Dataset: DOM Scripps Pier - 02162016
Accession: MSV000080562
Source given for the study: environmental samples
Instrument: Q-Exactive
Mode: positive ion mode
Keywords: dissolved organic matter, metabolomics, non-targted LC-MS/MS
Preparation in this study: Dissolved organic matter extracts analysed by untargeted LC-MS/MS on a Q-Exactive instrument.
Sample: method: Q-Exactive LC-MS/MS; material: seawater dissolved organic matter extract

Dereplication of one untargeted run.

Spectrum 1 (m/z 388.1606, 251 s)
++++, >70%: 117.055 [C5H9O3+]; 353.123 [C17H21O8+ (loss of H2O + NH3)]
+++, 30-70%: 247.096 [C14H15O4+ (loss of C3H11NO5)]; 289.107 [C16H17O5+ (loss of CH9NO4)]; 293.102 [C15H17O6+ (loss of C2H9NO3)]; 307.117 [C16H19O6+ (loss of CH7NO3)]; 325.128 [C16H21O7+ (loss of CH5NO2)]; 335.113 [C17H19O7+ (loss of 2 H2O + NH3)]; 335.150; 371.133 [C17H23O9+ (loss of NH3)]
++, 10-30%: 103.039 [C4H7O3+]; 118.058; 201.091 [C13H13O2+ (loss of C4H13NO7)]; 203.107 [C13H15O2+ (loss of C4H11NO7)]; 219.101 [C13H15O3+ (loss of C4H11NO6)]; 229.087 [C14H13O3+ (loss of C3H13NO6)]; 233.081; 261.112 [C15H17O4+ (loss of C2H9NO5)]; 275.092 [C15H15O5+ (loss of C2H11NO4)]; 279.122; 289.143; 311.111; 317.101; 317.139; 321.096 [C16H17O7+ (loss of CH9NO2)]; 339.108 [C16H19O8+ (loss of CH7NO)]; 353.161; 356.132
Assignment: Likely formula C17H22O9 ([M+NH4]+, ion C17H26NO9+). Confidence 0.98.

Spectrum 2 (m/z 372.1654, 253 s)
++++, >70%: 242.175 [C13H24NO3+ (loss of C4H2O5)]; 337.128 [C17H21O7+ (loss of H2O + NH3)]
+++, 30-70%: 89.060 [C4H9O2+]; 114.092; 133.086 [C6H13O3+]; 259.202; 291.123 [C16H19O5+ (loss of CH7NO3)]; 309.134 [C16H21O6+ (loss of CH5NO2)]; 319.118 [C17H19O6+ (loss of 2 H2O + NH3)]; 355.139 [C17H23O8+ (loss of NH3)]
++, 10-30%: 146.118; 153.055 [C8H9O3+]; 203.108 [C13H15O2+ (loss of C4H11NO6)]; 227.175; 231.102 [C14H15O3+ (loss of C3H11NO5)]; 245.117 [C15H17O3+ (loss of C2H9NO5)]; 259.096 [C15H15O4+ (loss of C2H11NO4)]; 263.127; 273.113 [C16H17O4+ (loss of CH9NO4)]; 277.107 [C15H17O5+ (loss of C2H9NO3)]; 294.098 [C14H16NO6+ (loss of C3H10O2)]; 308.116; 309.097 [C15H17O7+ (loss of C2H9NO)]; 337.092; 337.165; 354.115; 354.159; 355.265
Assignment: The ion is C17H26NO8+. Confidence 1.00.

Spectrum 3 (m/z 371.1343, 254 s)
++++, >70%: 289.107 [C16H17O5+ (loss of CH6O4)]; 307.118 [C16H19O6+ (loss of CH2O2 + H2O)]; 353.121
+++, 30-70%: 159.081 [C11H11O+]; 161.096 [C11H13O+]; 173.096 [C12H13O+ (loss of C5H10O8)]; 175.075 [C11H11O2+ (loss of C6H12O7)]; 177.091 [C11H13O2+ (loss of C6H10O7)]; 189.092 [C12H13O2+ (loss of C5H10O7)]; 191.070 [C11H11O3+ (loss of C6H12O6)]; 201.091 [C13H13O2+ (loss of C4H10O7)]; 203.107 [C13H15O2+ (loss of C4H8O7)]; 205.086 [C12H13O3+ (loss of C5H10O6)]; 215.107 [C14H15O2+ (loss of C3H8O7)]; 219.102 [C13H15O3+ (loss of C4H8O6)]; 229.086 [C14H13O3+ (loss of C3H10O6)]; 231.101 [C14H15O3+ (loss of C3H8O6)]; 233.081 [C13H13O4+ (loss of C4H10O5)]; 233.117 [C14H17O3+ (loss of C3H6O6)]; 243.102 [C15H15O3+ (loss of C2H8O6)]; 245.118 [C15H17O3+ (loss of C2H6O6)]; 247.096 [C14H15O4+ (loss of C3H8O5)]; 261.112 [C15H17O4+ (loss of C2H6O5)]; 275.092 [C15H15O5+ (loss of C2H8O4)]; 293.103 [C15H17O6+ (loss of C2H6O3)]; 317.102 [C17H17O6+ (loss of 3 H2O)]; 325.129 [C16H21O7+ (loss of CH2O2)]; 335.112 [C17H19O7+ (loss of 2 H2O)]
Assignment: Likely formula C17H22O9 ([M+H]+, ion C17H23O9+). Confidence 0.97.

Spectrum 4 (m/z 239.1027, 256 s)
++++, >70%: 239.103 [C11H15N2O4+ precursor]
++, 10-30%: 161.071 [C9H9N2O+ (loss of C2H6O3)]; 207.077 [C10H11N2O3+ (loss of CH4O)]
+, <10%: 105.070 [C8H9+ (loss of C3H6N2O4)]; 133.065 [C9H9O+ (loss of C2H6N2O3)]; 133.076 [C8H9N2+ (loss of C3H6O4)]; 145.076 [C9H9N2+ (loss of C2H6O4)]; 147.055 [C8H7N2O+ (loss of C3H8O3)]; 147.080 [C10H11O+ (loss of CH4N2O3)]; 161.096; 175.112; 179.082 [C9H11N2O2+ (loss of C2H4O2)]; 179.104; 180.089 [C9H12N2O2+•]; 189.066 [C10H9N2O2+ (loss of CH6O2)]; 193.099; 194.104; 203.106; 207.113; 221.094; 221.117
Assignment: Likely formula C11H14N2O4 ([M+H]+, ion C11H15N2O4+). Confidence 0.98.
Structure candidates for C11H14N2O4 [M+H]+, most likely first: 3-[5-(3-methoxy-3-oxopropyl)pyrazin-2-yl]propanoic acid, COC(=O)CCc1cnc(CCC(=O)O)cn1, p=0.17; not listed, p=0.83

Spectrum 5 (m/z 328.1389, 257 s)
++++, >70%: 140.107 [C8H14NO+ (loss of C7H8O6)]
+++, 30-70%: 310.129 [C15H20NO6+ (loss of H2O)]
++, 10-30%: 153.018 [C7H5O4+ (loss of C8H17NO3)]; 171.029 [C7H7O5+ (loss of C8H15NO2)]; 247.097 [C14H15O4+ (loss of CH7NO3)]; 250.109 [C13H16NO4+ (loss of C2H6O3)]; 254.102 [C12H16NO5+ (loss of C3H6O2)]; 264.124 [C14H18NO4+ (loss of CH2O2 + H2O)]; 265.107 [C14H17O5+ (loss of CH5NO2)]; 268.119 [C13H18NO5+ (loss of C2H4O2)]; 275.093 [C15H15O5+ (loss of 2 H2O + NH3)]; 278.102 [C14H16NO5+ (loss of CH6O2)]; 282.134 [C14H20NO5+ (loss of CH2O2)]; 292.120; 293.102 [C15H17O6+ (loss of H2O + NH3)]; 293.138; 296.113 [C14H18NO6+ (loss of CH4O)]; 311.112 [C15H19O7+ (loss of NH3)]; 311.149; 328.139 [C15H22NO7+ precursor]
+, <10%: 205.086 [C12H13O3+ (loss of C3H9NO4)]; 208.097 [C11H14NO3+ (loss of C4H8O4)]; 219.102 [C13H15O3+ (loss of C2H7NO4)]; 222.113 [C12H16NO3+ (loss of C3H6O4)]; 236.093 [C12H14NO4+ (loss of C3H8O3)]; 236.128 [C13H18NO3+ (loss of C2H4O4)]; 240.123 [C12H18NO4+ (loss of C3H4O3)]; 275.127
Assignment: The ion is C15H22NO7+. Confidence 1.00.

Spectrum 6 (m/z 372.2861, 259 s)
++++, >70%: 372.287 [C19H38N3O4+ precursor]
+++, 30-70%: 114.091 [C6H12NO+]; 242.175 [C13H24NO3+ (loss of C6H14N2O)]
++, 10-30%: 89.060; 146.118 [C7H16NO2+]; 259.202 [C13H27N2O3+ (loss of C6H11NO)]; 337.129; 355.262
+, <10%: 96.081 [C6H10N+]; 129.091 [C7H13O2+]; 133.086; 209.165 [C12H21N2O+ (loss of C7H17NO3)]; 227.176 [C12H23N2O2+ (loss of C7H15NO2)]; 231.102; 245.118; 259.096; 266.102; 273.112; 277.108; 291.123; 301.107; 309.096; 309.134; 319.118; 319.155; 354.114; 354.275 [C19H36N3O3+ (loss of H2O)]; 355.139
Assignment: Likely formula C19H37N3O4 ([M+H]+, ion C19H38N3O4+). Class: Fatty Acyls. Confidence 0.94.
Structure candidates for C19H37N3O4 [M+H]+, most likely first: COC(=O)CCCCCNC(=O)CCCCCNC(=O)CCCCCN (in silico), p=0.17; not listed, p=0.83

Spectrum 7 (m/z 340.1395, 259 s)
++++, >70%: 266.102 [C13H16NO5+ (loss of C3H6O2)]
+++, 30-70%: 248.092 [C13H14NO4+ (loss of C3H8O3)]; 340.138 [C16H22NO7+ precursor]
++, 10-30%: 162.091 [C10H12NO+ (loss of C6H10O6)]; 206.081 [C11H12NO3+ (loss of C5H10O4)]; 208.119; 250.130; 262.108 [C14H16NO4+ (loss of C2H6O3)]; 280.118 [C14H18NO5+ (loss of C2H4O2)]; 290.103 [C15H16NO5+ (loss of CH6O2)]; 294.170; 308.113 [C15H18NO6+ (loss of CH4O)]; 322.130 [C16H20NO6+ (loss of H2O)]
+, <10%: 94.065 [C6H8N+]; 166.123 [C10H16NO+ (loss of C6H6O6)]; 183.065 [C9H11O4+ (loss of C7H11NO3)]; 220.097 [C12H14NO3+ (loss of C4H8O4)]; 234.112 [C13H16NO3+ (loss of C3H6O4)]; 276.125; 277.108 [C15H17O5+ (loss of CH5NO2)]; 280.142; 294.134 [C15H20NO5+ (loss of CH2O2)]; 304.120; 305.102 [C16H17O6+ (loss of H2O + NH3)]; 305.138; 322.166; 323.112 [C16H19O7+ (loss of NH3)]; 323.147
Assignment: The ion is C16H22NO7+. Confidence 1.00.

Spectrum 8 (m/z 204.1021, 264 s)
++++, >70%: 130.065 [C9H8N+ (loss of C3H6O2)]
+++, 30-70%: 204.102 [C12H14NO2+ precursor]
++, 10-30%: 75.044 [C3H7O2+ (loss of C9H7N)]
+, <10%: 128.144; 129.147; 137.060 [C8H9O2+ (loss of C4H5N)]; 141.091; 160.087; 162.055 [C9H8NO2+ (loss of C3H6)]; 187.097
Assignment: The ion is C12H14NO2+. Confidence 0.99.

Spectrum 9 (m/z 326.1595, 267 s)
++++, >70%: 326.162 [C16H24NO6+ precursor]
+++, 30-70%: 280.154 [C15H22NO4+ (loss of CH2O2)]; 308.113
++, 10-30%: 95.086 [C7H11+]; 124.112 [C8H14N+]; 161.096 [C11H13O+ (loss of C5H11NO5)]; 175.112 [C12H15O+ (loss of C4H9NO5)]; 193.122 [C12H17O2+ (loss of C4H7NO4)]; 202.123 [C13H16NO+ (loss of C3H8O5)]; 203.107 [C13H15O2+ (loss of C3H9NO4)]; 220.097 [C12H14NO3+ (loss of C4H10O3)]; 248.092 [C13H14NO4+ (loss of C3H10O2)]; 248.128 [C14H18NO3+ (loss of C2H6O3)]; 262.109; 266.103 [C13H16NO5+ (loss of C3H8O)]; 266.138 [C14H20NO4+ (loss of C2H4O2)]; 280.119; 291.123 [C16H19O5+ (loss of H2O + NH3)]; 294.098; 294.134 [C15H20NO5+ (loss of CH4O)]; 308.149 [C16H22NO5+ (loss of H2O)]; 309.135
+, <10%: 133.101 [C10H13+ (loss of C6H11NO6)]; 191.107 [C12H15O2+ (loss of C4H9NO4)]; 230.118 [C14H16NO2+ (loss of C2H8O4)]; 234.113 [C13H16NO3+ (loss of C3H8O3)]; 276.087; 290.105
Assignment: The ion is C16H24NO6+. Class: Carboxylic acids and derivatives. Confidence 0.99.

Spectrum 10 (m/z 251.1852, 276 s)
++++, >70%: 117.091 [C6H13O2+ (loss of C6H14O3)]
++, 10-30%: 175.133 [C9H19O3+ (loss of C3H8O2)]; 251.184 [C12H27O5+ precursor]
+, <10%: 99.081 [C6H11O+ (loss of C6H16O4)]; 119.086 [C9H11+ (loss of C3H16O5)]; 121.101 [C9H13+ (loss of C3H14O5)]; 135.102 [C6H15O3+ (loss of C6H12O2)]; 145.101; 149.096 [C10H13O+ (loss of C2H14O4)]; 163.076; 163.112 [C11H15O+ (loss of CH12O4)]; 173.096; 177.091; 191.069; 191.106; 205.085; 205.122; 233.115
Assignment: Likely formula C12H26O5 ([M+H]+, ion C12H27O5+). Class: Organooxygen compounds. Confidence 0.99.

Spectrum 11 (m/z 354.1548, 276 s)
++++, >70%: 273.112 [C16H17O4+ (loss of CH7NO3)]; 291.123 [C16H19O5+ (loss of CH5NO2)]; 319.118 [C17H19O6+ (loss of H2O + NH3)]; 337.127
+++, 30-70%: 157.101 [C12H13+ (loss of C5H11NO7)]; 159.081 [C11H11O+ (loss of C6H13NO6)]; 159.117 [C12H15+ (loss of C5H9NO7)]; 161.096 [C11H13O+ (loss of C6H11NO6)]; 173.096 [C12H13O+ (loss of C5H11NO6)]; 185.096 [C13H13O+ (loss of C4H11NO6)]; 187.112 [C13H15O+ (loss of C4H9NO6)]; 189.091 [C12H13O2+ (loss of C5H11NO5)]; 203.107 [C13H15O2+ (loss of C4H9NO5)]; 213.091 [C14H13O2+ (loss of C3H11NO5)]; 217.086 [C13H13O3+ (loss of C4H11NO4)]; 217.122 [C14H17O2+ (loss of C3H7NO5)]; 231.102 [C14H15O3+ (loss of C3H9NO4)]; 245.117 [C15H17O3+ (loss of C2H7NO4)]; 249.110; 259.096; 263.127 [C15H19O4+ (loss of C2H5NO3)]; 273.148; 277.111; 295.122; 305.106; 309.134 [C16H21O6+ (loss of CH3NO)]; 319.154; 323.123
Assignment: Likely formula C17H20O7 ([M+NH4]+, ion C17H24NO7+). Confidence 0.98.

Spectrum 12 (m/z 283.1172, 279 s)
++++, >70%: 163.076 [C10H11O2+ (loss of C4H8O4)]; 205.086 [C12H13O3+ (loss of C2H6O3)]; 251.091
+++, 30-70%: 177.091 [C11H13O2+ (loss of C3H6O4)]; 191.070 [C11H11O3+ (loss of C3H8O3)]; 191.107 [C12H15O2+ (loss of C2H4O4)]; 209.081 [C11H13O4+ (loss of C3H6O2)]; 219.102 [C13H15O3+ (loss of CH2O2 + H2O)]; 233.081 [C13H13O4+ (loss of CH6O2)]; 265.108 [C14H17O5+ (loss of H2O)]; 283.116 [C14H19O6+ precursor]
++, 10-30%: 119.086 [C9H11+ (loss of C5H8O6)]; 121.065 [C8H9O+ (loss of C6H10O5)]; 123.081 [C8H11O+ (loss of C6H8O5)]; 135.080 [C9H11O+ (loss of C5H8O5)]; 149.060 [C9H9O2+ (loss of C5H10O4)]; 149.096 [C10H13O+ (loss of C4H6O5)]; 159.081 [C11H11O+ (loss of C3H8O5)]; 161.096 [C11H13O+ (loss of C3H6O5)]; 175.112 [C12H15O+ (loss of C2H4O5)]; 181.086 [C10H13O3+ (loss of C4H6O3)]; 207.101 [C12H15O3+ (loss of C2H4O3)]; 219.137; 223.095; 237.111; 247.096 [C14H15O4+ (loss of 2 H2O)]; 247.132; 265.145
Assignment: The ion is C14H19O6+. Confidence 1.00.
